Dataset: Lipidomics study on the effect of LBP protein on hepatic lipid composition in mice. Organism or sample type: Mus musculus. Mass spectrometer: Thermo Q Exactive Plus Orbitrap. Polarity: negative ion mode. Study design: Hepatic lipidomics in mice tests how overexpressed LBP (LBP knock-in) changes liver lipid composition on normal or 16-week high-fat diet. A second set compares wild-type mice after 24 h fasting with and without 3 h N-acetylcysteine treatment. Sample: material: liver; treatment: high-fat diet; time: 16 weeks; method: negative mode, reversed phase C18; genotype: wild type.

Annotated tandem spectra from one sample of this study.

dict(title=1, z="1-", selectedIonMz=632.3143, rtSeconds=107, collisionEnergy=25, mass=[89.0225,112.9838,117.9130,157.0277,303.2328,493.1645], intensity=[22,100,3,3,6,3], ion=["","C2H2NaO4-","","","",""])
Call: Ion formula C28H52NNaO11P-; adduct and structure open. Another ion of the same compound would help confirm this.

dict(title=2, z="1-", selectedIonMz=614.3427, rtSeconds=111, collisionEnergy=25, mass=[144.8817,150.0755,285.2560,329.2464,399.1030,554.3185], intensity=[10,8,17,100,10,51], ion=["","C5H12NO4-","C21H33-","C22H33O2-","",""])
Call: LPC 22:5, C30H52NO7P, [M+HCOO]-; lysophosphatidylcholine by its class-specific fragments.

dict(title=3, z="1-", selectedIonMz=526.2907, rtSeconds=116, collisionEnergy=25, mass=[123.9739,174.9531,196.0353,214.0469,228.9841,231.2107,231.8484,241.2149,262.7825,285.2578,329.2460,405.1662,466.2901,526.2874], intensity=[3,4,6,8,5,3,3,10,3,21,100,3,9,18], ion=["","","","C5H13NO6P-","","","","C15H29O2-","","","C22H33O2-","","","precursor"])
Call: Level 3: LPE 22:5 | C27H46NO7P | [M-H]-.

dict(title=4, z="1-", selectedIonMz=524.2960, rtSeconds=146, collisionEnergy=25, mass=[78.9573,152.9939,171.0050,437.2643,524.2965], intensity=[12,100,3,99,19], ion=["","C3H6O5P-","","C21H42O7P- loss of C3H5NO2","precursor"])
Call: Ion formula C24H47NO9P-; adduct and structure open.

dict(title=5, z="1-", selectedIonMz=602.4422, rtSeconds=381, collisionEnergy=25, mass=[110.9251,167.0230,336.2199,350.2343,364.2485,602.4438], intensity=[4,3,4,100,18,99], ion=["","","","C17H36NO4S-","","precursor"])
Call: Likely formula C33H65NO6S ([M-H]-, ion C33H64NO6S-). Likely class: Fatty Acyls.

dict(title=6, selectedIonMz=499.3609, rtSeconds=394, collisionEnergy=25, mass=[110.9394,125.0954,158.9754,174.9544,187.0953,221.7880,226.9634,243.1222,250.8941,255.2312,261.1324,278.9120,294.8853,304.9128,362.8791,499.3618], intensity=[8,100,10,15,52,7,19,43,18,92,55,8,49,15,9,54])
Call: No annotation.

dict(title=7, z="1-", selectedIonMz=793.4985, rtSeconds=399, collisionEnergy=25, mass=[259.2410,279.2310,303.2309,384.8736,793.4983], intensity=[3,100,93,3,38], ion=["","C18H31O2-","C20H31O2-","","precursor"])
Call: Tentative composition C44H74O10P-.

dict(title=8, z="1-", selectedIonMz=867.5126, rtSeconds=402, collisionEnergy=25, mass=[102.9553,283.1017,283.2406,285.2555,286.2557,327.2305,327.2742,329.2462,709.7045,807.5399,867.5109], intensity=[4,4,32,26,5,72,4,100,4,4,33], ion=["","","C21H31-","","","C22H31O2-","","C22H33O2-","","","precursor"])
Call: Likely formula C50H77O10P ([M-H]-, ion C50H76O10P-). Likely class: Glycerophospholipids.

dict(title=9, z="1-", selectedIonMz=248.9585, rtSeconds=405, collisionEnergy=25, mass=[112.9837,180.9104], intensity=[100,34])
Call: No confident match or formula.

dict(title=10, z="1-", selectedIonMz=855.4983, rtSeconds=417, collisionEnergy=25, mass=[163.9085,241.0103,253.2144,268.7488,303.2302,479.9200,551.2588,855.4977], intensity=[12,30,32,13,34,13,20,100], ion=["","C6H10O8P-","C16H29O2-","","C20H31O2-","","C25H44O11P-","precursor"])
Call: phosphatidylinositol; PI 16:1_20:4; C45H77O13P; [M-H]-.

dict(title=11, z="1-", selectedIonMz=618.4737, rtSeconds=418, collisionEnergy=25, mass=[350.2346,392.2452,618.4732], intensity=[4,1,100], ion=["C17H36NO4S-","C19H38NO5S-","precursor"])
Call: Likely formula C34H69NO6S ([M-H]-, ion C34H68NO6S-).
Structure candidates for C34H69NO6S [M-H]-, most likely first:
  39% Sulfobacin A, CC(C)CCCCCCCCCCCC(O)CC(=O)NC(CS(=O)(=O)O)C(O)CCCCCCCCCCCC(C)C
  61% none of these

dict(title=12, z="1-", selectedIonMz=843.5134, rtSeconds=418, collisionEnergy=25, mass=[112.9839,285.2566,303.2305,329.2466,608.2194,694.1320,753.0546,824.4965,843.5102], intensity=[12,27,100,91,10,10,10,10,42], ion=["","C21H33-","C20H31O2-","C22H33O2-","","","","","precursor"])
Call: Likely formula C48H77O10P ([M-H]-, ion C48H76O10P-).

dict(title=13, z="1-", selectedIonMz=845.5289, rtSeconds=439, collisionEnergy=25, mass=[78.8936,89.9587,153.1816,228.8550,303.2303,331.2617,585.1141,658.9030,845.5342], intensity=[7,6,7,9,97,100,8,7,35], ion=["","","","","C20H31O2-","C22H35O2-","","","precursor"])
Call: Likely formula C48H79O10P ([M-H]-, ion C48H78O10P-). Likely class: Glycerophospholipids.

dict(title=14, z="1-", selectedIonMz=795.5142, rtSeconds=449, collisionEnergy=25, mass=[110.9306,112.9838,226.8281,259.2409,279.2308,281.2118,281.2465,303.2308,305.2466,795.5159], intensity=[4,4,7,5,3,5,100,93,4,42], ion=["","","","C19H31-","","","C18H33O2-","C20H31O2-","","precursor"])
Call: Tentative composition C44H76O10P-.

dict(title=15, z="1-", selectedIonMz=797.5294, rtSeconds=479, collisionEnergy=25, mass=[281.2108,281.2465,305.2464,506.9565,797.5292], intensity=[4,100,91,3,40], ion=["C17H29O3-","C18H33O2-","C20H33O2-","","precursor"])
Call: Likely formula C44H79O10P ([M-H]-, ion C44H78O10P-).

dict(title=16, z="1-", selectedIonMz=804.4749, rtSeconds=483, collisionEnergy=25, mass=[78.9572,152.9939,174.9757,192.9860,205.9819,255.2310,262.0080,280.0181,303.2299,391.2228,391.2786,431.2146,439.2214,479.2127,518.2460,566.2464,717.4438,804.4754], intensity=[3,33,3,4,5,38,7,6,13,31,3,6,4,3,37,11,14,100], ion=["","","C3H5NaO5P-","C3H7NaO6P-","C3H6NNaO6P-","C16H31O2-","C6H10NNaO7P-","C6H12NNaO8P-","C20H31O2-","","C22H40NaO4-","C19H37NaO7P-","","","C22H42NNaO9P-","","","precursor"])
Call: Ion formula C42H72NNaO10P-; adduct and structure open. Likely class: Glycerophospholipids. Another ion of the same compound would help confirm this.

dict(title=17, z="1-", selectedIonMz=850.4800, rtSeconds=486, collisionEnergy=25, mass=[152.9942,168.0411,255.2299,277.2144,279.2313,301.2542,303.2320,329.2470,391.2311,518.2482,728.3872,735.7859,790.5295,804.4772], intensity=[7,7,16,6,100,6,33,11,7,9,5,5,42,27], ion=["","C4H11NO4P-","","C18H29O2-","","","C17H32FO3-","","","","C37H60FNO10P-","","",""])
Call: Ion formula C43H72F3NO10P-; adduct and structure open. Likely class: Glycerophospholipids. Another ion of the same compound would help confirm this.

dict(title=18, z="1-", selectedIonMz=876.5704, rtSeconds=507, collisionEnergy=25, mass=[168.0405,230.7509,259.2400,303.2303,305.2462,305.2867,512.3212,528.3020,530.3175,816.5487], intensity=[4,3,7,100,99,5,3,5,6,52], ion=["","","","C20H31O2-","C20H33O2-","","","","","C47H79NO8P- loss of C2H4O2"])
Call: phosphatidylcholine; PC 20:3_20:4; C48H82NO8P; [M+HCOO]-.

dict(title=19, z="1-", selectedIonMz=748.4856, rtSeconds=508, collisionEnergy=25, mass=[195.7946,241.2153,255.2310,283.2403,327.2307,438.2598,505.2664,732.1994,748.4932], intensity=[12,69,14,39,100,24,11,14,45], ion=["","C15H29O2-","C16H31O2-","C21H31-","C22H31O2-","C20H41NO7P-","","","precursor"])
Call: Likely formula C42H72NO8P ([M-H]-, ion C42H71NO8P-). Likely class: Glycerophospholipids.

dict(title=20, z="1-", selectedIonMz=944.5571, rtSeconds=526, collisionEnergy=25, mass=[112.9838], intensity=[100], ion=["C2H2NaO4-"])
Call: Ion formula C50H84NNaO12P-; adduct and structure open. Another ion of the same compound would help confirm this.

dict(title=21, z="1-", selectedIonMz=856.5055, rtSeconds=533, collisionEnergy=25, mass=[78.9572,152.9939,174.9758,187.9709,192.9865,205.9819,262.0081,280.0181,283.2628,327.2305,419.2540,459.2472,463.2216,503.2146,546.2775,590.2460,769.4731,856.5062], intensity=[5,37,2,2,4,6,9,7,53,11,40,7,7,3,41,11,18,100], ion=["","","","C3H4NNaO5P-","C3H7NaO6P-","C3H6NNaO6P-","C6H10NNaO7P-","C6H12NNaO8P-","C18H35O2-","C22H31O2-","","","","C25H37NaO7P-","C24H46NNaO9P-","","","precursor"])
Call: Ion formula C46H76NNaO10P-; adduct and structure open. Another ion of the same compound would help confirm this.

dict(title=22, z="1-", selectedIonMz=750.5026, rtSeconds=535, collisionEnergy=25, mass=[78.9576,168.0400,206.0454,227.1996,255.2309,259.2402,267.2305,303.2306,426.6595,452.2747,464.2753,656.5345,688.5460,689.5445,690.5399,717.2408,750.5091], intensity=[5,10,4,40,46,5,40,100,4,6,5,5,7,23,51,5,20], ion=["O3P-","","","C14H27O2-","C16H31O2-","C19H31-","C17H31O2-","C20H31O2-","","C21H43NO7P-","C22H43NO7P-","","","","","","precursor"])
Call: Likely formula C42H74NO8P ([M-H]-, ion C42H73NO8P-).

dict(title=23, z="1-", selectedIonMz=920.5583, rtSeconds=549, collisionEnergy=25, mass=[112.9838], intensity=[100], ion=["C2H2NaO4-"])
Call: Ion formula C48H84NNaO12P-; adduct and structure open. Another ion of the same compound would help confirm this.

dict(title=24, z="1-", selectedIonMz=744.5592, rtSeconds=560, collisionEnergy=25, mass=[89.0228,101.0226,113.0227,119.0331,143.0331,161.0437,179.0542,237.2203,255.2314,256.2344,257.2351,279.2317,280.2341,280.2630,281.2388,518.4944,536.5014,698.5538], intensity=[35,33,16,26,6,3,11,3,12,6,4,12,15,5,8,3,95,100], ion=["C3H5O3-","","C5H5O3-","C4H7O4-","C6H7O4-","","C6H11O6-","","C16H31O2-","","","C18H31O2-","","C18H34NO-","","","C34H66NO3-","C40H76NO8- loss of CH2O2"])
Call: Ion formula C41H78NO10-; adduct and structure open.

dict(title=25, z="1-", selectedIonMz=922.5740, rtSeconds=577, collisionEnergy=25, mass=[112.9838,126.9034], intensity=[100,8], ion=["C2H2NaO4-",""])
Call: Ion formula C48H86NNaO12P-; adduct and structure open. Another ion of the same compound would help confirm this.

dict(title=26, z="1-", selectedIonMz=808.5065, rtSeconds=577, collisionEnergy=25, mass=[279.2309,281.2469,478.2914,740.5193], intensity=[100,38,5,39], ion=["C18H31O2-","C18H33O2-","C23H45NO7P-","C41H75NO8P- loss of CHNaO2"])
Call: Ion formula C42H76NNaO10P-; adduct and structure open. Another ion of the same compound would help confirm this.

dict(title=27, z="1-", selectedIonMz=850.5557, rtSeconds=587, collisionEnergy=25, mass=[91.9039,255.2308,279.2305,283.2422,303.2311,327.2297,480.3023,714.5035,790.5397], intensity=[13,94,43,39,19,100,24,25,86], ion=["","C16H31O2-","C18H31O2-","","C20H31O2-","C22H31O2-","","",""])
Call: [M+HCOO]- of PC 38:6, C46H80NO8P.

dict(title=28, z="1-", selectedIonMz=790.5342, rtSeconds=593, collisionEnergy=25, mass=[140.0098,196.0354,231.2090,281.2466,285.2561,303.2310,329.2003,329.2463,418.2701,436.2799,478.2900,722.5074,790.5337], intensity=[6,4,4,60,21,52,3,100,4,8,11,18,34], ion=["C2H7NO4P-","","","C18H33O2-","C21H33-","C20H31O2-","","C22H33O2-","","C21H43NO6P-","C23H45NO7P-","C41H73NO7P- loss of C4H4O","precursor"])
Call: Fragments are those of a phosphatidylethanolamine. Mass fits PE 18:1_22:5, C45H78NO8P, as [M-H]-.

dict(title=29, z="1-", selectedIonMz=843.5791, rtSeconds=605, collisionEnergy=25, mass=[112.9837,269.2466,305.2453,306.2490,715.5676,783.5559], intensity=[100,4,8,5,15,6], ion=["C2H2NaO4-","","C20H33O2-","","","C41H81N2NaO8P- loss of C2H4O2"])
Call: Ion formula C43H85N2NaO10P-; adduct and structure open. Another ion of the same compound would help confirm this.
